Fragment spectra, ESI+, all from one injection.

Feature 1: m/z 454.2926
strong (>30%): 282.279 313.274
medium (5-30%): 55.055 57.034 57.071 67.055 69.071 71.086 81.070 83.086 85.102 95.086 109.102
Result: Lipid: LPE 16:0 (C21H44NO7P, [M+H]+). Collision energy 27.5.
Peak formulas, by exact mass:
  m/z 313.274 C19H37O3+
  m/z 282.279 C18H36NO+
  m/z 109.102 C8H13+
  m/z 95.086 C7H11+
  m/z 85.102 C6H13+
  m/z 83.086 C6H11+
  m/z 81.070 C6H9+
  m/z 71.086 C5H11+
  m/z 69.071 C5H9+
  m/z 67.055 C5H7+
  m/z 57.071 C4H9+
  m/z 57.034 C3H5O+
  m/z 55.055 C4H7+

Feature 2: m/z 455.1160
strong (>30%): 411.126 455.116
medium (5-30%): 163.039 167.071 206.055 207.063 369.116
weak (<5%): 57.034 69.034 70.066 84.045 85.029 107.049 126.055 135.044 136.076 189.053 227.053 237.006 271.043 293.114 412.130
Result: C18H24NaO12+; most likely C18H24O12 as [M+Na]+. No structure assigned. Collision energy 27.5.
Ranked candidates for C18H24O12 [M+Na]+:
  COc1cc(CO)cc(OC)c1OC1OC(COC(=O)CC(=O)O)C(O)C(O)C1O (in silico) (0.19)
  none of these (0.81)
Peak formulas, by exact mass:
  m/z 455.116 precursor
  m/z 411.126 C17H24NaO10+ (loss of CO2)
  m/z 369.116 C15H22NaO9+ (loss of C3H2O3)
  m/z 271.043 C9H12NaO8+
  m/z 227.053 C8H12NaO6+
  m/z 207.063 C9H12NaO4+
  m/z 206.055 C9H11NaO4+•
  m/z 189.053 C9H10NaO3+
  m/z 167.071 C9H11O3+
  m/z 163.039 C9H7O3+
  m/z 135.044 C8H7O2+
  m/z 107.049 C7H7O+
  m/z 85.029 C4H5O2+

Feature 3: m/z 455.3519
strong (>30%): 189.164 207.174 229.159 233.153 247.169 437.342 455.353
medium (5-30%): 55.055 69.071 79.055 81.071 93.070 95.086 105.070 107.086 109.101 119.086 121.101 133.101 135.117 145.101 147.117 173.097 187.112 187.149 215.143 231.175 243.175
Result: The ion is C30H47O3+. Likely class: Prenol lipids. Collision energy 27.5.
Peak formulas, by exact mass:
  m/z 455.353 precursor
  m/z 437.342 C30H45O2+ (loss of H2O)
  m/z 247.169 C16H23O2+
  m/z 243.175 C17H23O+
  m/z 233.153 C15H21O2+
  m/z 231.175 C16H23O+
  m/z 229.159 C16H21O+
  m/z 215.143 C15H19O+
  m/z 207.174 C14H23O+
  m/z 189.164 C14H21+
  m/z 187.149 C14H19+
  m/z 187.112 C13H15O+
  m/z 173.097 C12H13O+
  m/z 147.117 C11H15+
  m/z 145.101 C11H13+
  m/z 135.117 C10H15+
  m/z 133.101 C10H13+
  m/z 121.101 C9H13+
  m/z 119.086 C9H11+
  m/z 109.101 C8H13+
  m/z 107.086 C8H11+
  m/z 105.070 C8H9+
  m/z 95.086 C7H11+
  m/z 93.070 C7H9+
  m/z 81.071 C6H9+
  m/z 79.055 C6H7+
  m/z 69.071 C5H9+
  m/z 55.055 C4H7+

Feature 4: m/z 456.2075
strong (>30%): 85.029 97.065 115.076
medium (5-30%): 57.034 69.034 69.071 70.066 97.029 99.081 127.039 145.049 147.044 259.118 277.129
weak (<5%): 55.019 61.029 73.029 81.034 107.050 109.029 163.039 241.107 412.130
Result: C18H34NO12+; most likely C18H30O12 as [M+NH4]+. No structure assigned. Collision energy 27.5.
Peak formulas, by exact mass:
  m/z 277.129 C12H21O7+
  m/z 259.118 C12H19O6+
  m/z 241.107 C12H17O5+
  m/z 163.039 C9H7O3+
  m/z 147.044 C9H7O2+
  m/z 145.049 C6H9O4+
  m/z 127.039 C6H7O3+
  m/z 115.076 C6H11O2+
  m/z 99.081 C6H11O+
  m/z 97.065 C6H9O+
  m/z 97.029 C5H5O2+
  m/z 85.029 C4H5O2+
  m/z 81.034 C5H5O+
  m/z 69.071 C5H9+
  m/z 69.034 C4H5O+
  m/z 61.029 C2H5O2+
  m/z 57.034 C3H5O+

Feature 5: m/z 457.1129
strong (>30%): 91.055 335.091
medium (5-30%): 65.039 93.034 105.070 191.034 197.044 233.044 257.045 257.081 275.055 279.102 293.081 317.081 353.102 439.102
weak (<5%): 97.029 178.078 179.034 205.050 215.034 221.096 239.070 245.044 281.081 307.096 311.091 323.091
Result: Best ion formula, uncertain: C23H21O10+. Collision energy 27.5.
Peak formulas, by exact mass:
  m/z 439.102 C23H19O9+ (loss of H2O)
  m/z 353.102 C20H17O6+
  m/z 335.091 C20H15O5+
  m/z 323.091 C19H15O5+
  m/z 317.081 C20H13O4+
  m/z 307.096 C19H15O4+
  m/z 293.081 C18H13O4+
  m/z 279.102 C18H15O3+
  m/z 275.055 C14H11O6+
  m/z 257.081 C15H13O4+
  m/z 257.045 C14H9O5+
  m/z 245.044 C13H9O5+
  m/z 239.070 C15H11O3+
  m/z 233.044 C12H9O5+
  m/z 221.096 C16H13O+
  m/z 197.044 C9H9O5+
  m/z 191.034 C10H7O4+
  m/z 179.034 C9H7O4+
  m/z 105.070 C8H9+
  m/z 97.029 C5H5O2+
  m/z 93.034 C6H5O+
  m/z 91.055 C7H7+
  m/z 65.039 C5H5+

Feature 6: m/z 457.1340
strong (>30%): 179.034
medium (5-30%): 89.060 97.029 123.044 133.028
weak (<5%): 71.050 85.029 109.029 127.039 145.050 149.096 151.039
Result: The ion is C20H25O12+. Likely class: Coumarins and derivatives. Collision energy 27.5.
Peak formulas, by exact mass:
  m/z 179.034 C9H7O4+
  m/z 151.039 C8H7O3+
  m/z 133.028 C8H5O2+
  m/z 123.044 C7H7O2+
  m/z 97.029 C5H5O2+
  m/z 89.060 C4H9O2+

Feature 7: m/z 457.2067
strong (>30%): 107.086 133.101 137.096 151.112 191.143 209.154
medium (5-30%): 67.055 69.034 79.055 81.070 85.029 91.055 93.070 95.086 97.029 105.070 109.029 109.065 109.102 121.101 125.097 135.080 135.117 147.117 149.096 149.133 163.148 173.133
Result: C22H33O10+; most likely C22H32O10 as [M+H]+. No structure assigned. Likely class: Fatty Acyls. Collision energy 27.5.
Ranked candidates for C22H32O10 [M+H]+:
  CC1=CC(=O)CC(C)(C)C1C=CC(C)OC1OC(COC(=O)CC(=O)O)C(O)C(O)C1O (in silico) (0.19)
  none of these (0.81)
Peak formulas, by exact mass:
  m/z 209.154 C13H21O2+
  m/z 191.143 C13H19O+
  m/z 173.133 C13H17+
  m/z 163.148 C12H19+
  m/z 151.112 C10H15O+
  m/z 149.133 C11H17+
  m/z 149.096 C10H13O+
  m/z 147.117 C11H15+
  m/z 137.096 C9H13O+
  m/z 135.117 C10H15+
  m/z 135.080 C9H11O+
  m/z 133.101 C10H13+
  m/z 125.097 C8H13O+
  m/z 121.101 C9H13+
  m/z 109.102 C8H13+
  m/z 109.065 C7H9O+
  m/z 109.029 C6H5O2+
  m/z 107.086 C8H11+
  m/z 105.070 C8H9+
  m/z 97.029 C5H5O2+
  m/z 95.086 C7H11+
  m/z 93.070 C7H9+
  m/z 91.055 C7H7+
  m/z 85.029 C4H5O2+
  m/z 81.070 C6H9+
  m/z 79.055 C6H7+
  m/z 69.034 C4H5O+
  m/z 67.055 C5H7+

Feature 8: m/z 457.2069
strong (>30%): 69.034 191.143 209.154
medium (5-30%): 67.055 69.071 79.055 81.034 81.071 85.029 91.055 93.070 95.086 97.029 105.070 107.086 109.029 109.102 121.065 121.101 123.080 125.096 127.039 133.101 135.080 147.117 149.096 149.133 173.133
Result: The ion is C22H33O10+. Collision energy 27.5.
Peak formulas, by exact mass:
  m/z 209.154 C13H21O2+
  m/z 191.143 C13H19O+
  m/z 173.133 C13H17+
  m/z 149.133 C11H17+
  m/z 149.096 C10H13O+
  m/z 147.117 C11H15+
  m/z 135.080 C9H11O+
  m/z 133.101 C10H13+
  m/z 127.039 C6H7O3+
  m/z 125.096 C8H13O+
  m/z 123.080 C8H11O+
  m/z 121.101 C9H13+
  m/z 121.065 C8H9O+
  m/z 109.102 C8H13+
  m/z 109.029 C6H5O2+
  m/z 107.086 C8H11+
  m/z 105.070 C8H9+
  m/z 97.029 C5H5O2+
  m/z 95.086 C7H11+
  m/z 93.070 C7H9+
  m/z 91.055 C7H7+
  m/z 85.029 C4H5O2+
  m/z 81.071 C6H9+
  m/z 81.034 C5H5O+
  m/z 79.055 C6H7+
  m/z 69.071 C5H9+
  m/z 69.034 C4H5O+
  m/z 67.055 C5H7+

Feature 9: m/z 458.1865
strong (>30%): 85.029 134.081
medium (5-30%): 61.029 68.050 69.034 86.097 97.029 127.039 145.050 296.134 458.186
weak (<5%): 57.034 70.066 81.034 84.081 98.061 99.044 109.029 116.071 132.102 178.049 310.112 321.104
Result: C17H32NO13+; most likely C17H31NO13 as [M+H]+. No structure assigned. Likely class: Organooxygen compounds. Collision energy 27.5.
Peak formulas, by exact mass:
  m/z 458.186 precursor
  m/z 296.134 C11H22NO8+
  m/z 145.050 C6H9O4+
  m/z 134.081 C5H12NO3+
  m/z 127.039 C6H7O3+
  m/z 116.071 C5H10NO2+
  m/z 98.061 C5H8NO+
  m/z 97.029 C5H5O2+
  m/z 86.097 C5H12N+
  m/z 85.029 C4H5O2+
  m/z 81.034 C5H5O+
  m/z 70.066 C4H8N+
  m/z 69.034 C4H5O+
  m/z 68.050 C4H6N+
  m/z 61.029 C2H5O2+

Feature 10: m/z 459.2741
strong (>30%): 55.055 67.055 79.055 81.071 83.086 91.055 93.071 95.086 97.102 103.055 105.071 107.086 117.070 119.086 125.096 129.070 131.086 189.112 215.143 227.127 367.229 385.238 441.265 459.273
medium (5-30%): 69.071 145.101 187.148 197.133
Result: The ion is C27H39O6+. Collision energy 27.5.
Peak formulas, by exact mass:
  m/z 459.273 precursor
  m/z 441.265 C27H37O5+ (loss of H2O)
  m/z 385.238 C24H33O4+ (loss of C3H6O2)
  m/z 227.127 C12H19O4+
  m/z 215.143 C15H19O+
  m/z 197.133 C15H17+
  m/z 189.112 C9H17O4+
  m/z 187.148 C14H19+
  m/z 145.101 C11H13+
  m/z 131.086 C10H11+
  m/z 129.070 C10H9+
  m/z 125.096 C8H13O+
  m/z 119.086 C9H11+
  m/z 117.070 C9H9+
  m/z 107.086 C8H11+
  m/z 105.071 C8H9+
  m/z 103.055 C8H7+
  m/z 97.102 C7H13+
  m/z 95.086 C7H11+
  m/z 93.071 C7H9+
  m/z 91.055 C7H7+
  m/z 83.086 C6H11+
  m/z 81.071 C6H9+
  m/z 79.055 C6H7+
  m/z 69.071 C5H9+
  m/z 67.055 C5H7+
  m/z 55.055 C4H7+

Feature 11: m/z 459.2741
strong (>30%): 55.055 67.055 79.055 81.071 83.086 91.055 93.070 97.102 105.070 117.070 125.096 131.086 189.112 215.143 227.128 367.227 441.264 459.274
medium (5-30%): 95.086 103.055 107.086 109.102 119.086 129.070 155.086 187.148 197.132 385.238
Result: The ion is C27H39O6+. Collision energy 27.5.
Peak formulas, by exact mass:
  m/z 459.274 precursor
  m/z 441.264 C27H37O5+ (loss of H2O)
  m/z 385.238 C24H33O4+ (loss of C3H6O2)
  m/z 367.227 C24H31O3+ (loss of C3H8O3)
  m/z 227.128 C12H19O4+
  m/z 215.143 C15H19O+
  m/z 197.132 C15H17+
  m/z 189.112 C9H17O4+
  m/z 187.148 C14H19+
  m/z 155.086 C12H11+
  m/z 131.086 C10H11+
  m/z 129.070 C10H9+
  m/z 125.096 C8H13O+
  m/z 119.086 C9H11+
  m/z 117.070 C9H9+
  m/z 109.102 C8H13+
  m/z 107.086 C8H11+
  m/z 105.070 C8H9+
  m/z 103.055 C8H7+
  m/z 97.102 C7H13+
  m/z 95.086 C7H11+
  m/z 93.070 C7H9+
  m/z 91.055 C7H7+
  m/z 83.086 C6H11+
  m/z 81.071 C6H9+
  m/z 79.055 C6H7+
  m/z 67.055 C5H7+
  m/z 55.055 C4H7+

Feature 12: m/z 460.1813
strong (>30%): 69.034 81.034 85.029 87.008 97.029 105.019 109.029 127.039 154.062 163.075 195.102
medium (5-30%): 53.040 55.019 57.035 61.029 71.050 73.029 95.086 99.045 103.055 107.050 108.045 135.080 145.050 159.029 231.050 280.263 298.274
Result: C20H30NO11+; most likely C20H26O11 as [M+NH4]+. No structure assigned. Collision energy 27.5.
Ranked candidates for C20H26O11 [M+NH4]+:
  C=CCc1cc(OC)c(OC2OC(COC(=O)CC(=O)O)C(O)C(O)C2O)c(OC)c1 (in silico) (0.11)
  none of these (0.89)
Peak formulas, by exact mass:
  m/z 231.050 C9H11O7+
  m/z 195.102 C11H15O3+
  m/z 163.075 C10H11O2+
  m/z 159.029 C6H7O5+
  m/z 154.062 C8H10O3+•
  m/z 145.050 C6H9O4+
  m/z 135.080 C9H11O+
  m/z 127.039 C6H7O3+
  m/z 109.029 C6H5O2+
  m/z 107.050 C7H7O+
  m/z 105.019 C3H5O4+
  m/z 103.055 C8H7+
  m/z 99.045 C5H7O2+
  m/z 97.029 C5H5O2+
  m/z 95.086 C7H11+
  m/z 87.008 C3H3O3+
  m/z 85.029 C4H5O2+
  m/z 81.034 C5H5O+
  m/z 73.029 C3H5O2+
  m/z 71.050 C4H7O+
  m/z 69.034 C4H5O+
  m/z 61.029 C2H5O2+
  m/z 57.035 C3H5O+
  m/z 55.019 C3H3O+
  m/z 53.040 C4H5+

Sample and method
Organism listed for the study: Morus alba
MS platform: Q Exactive
Title: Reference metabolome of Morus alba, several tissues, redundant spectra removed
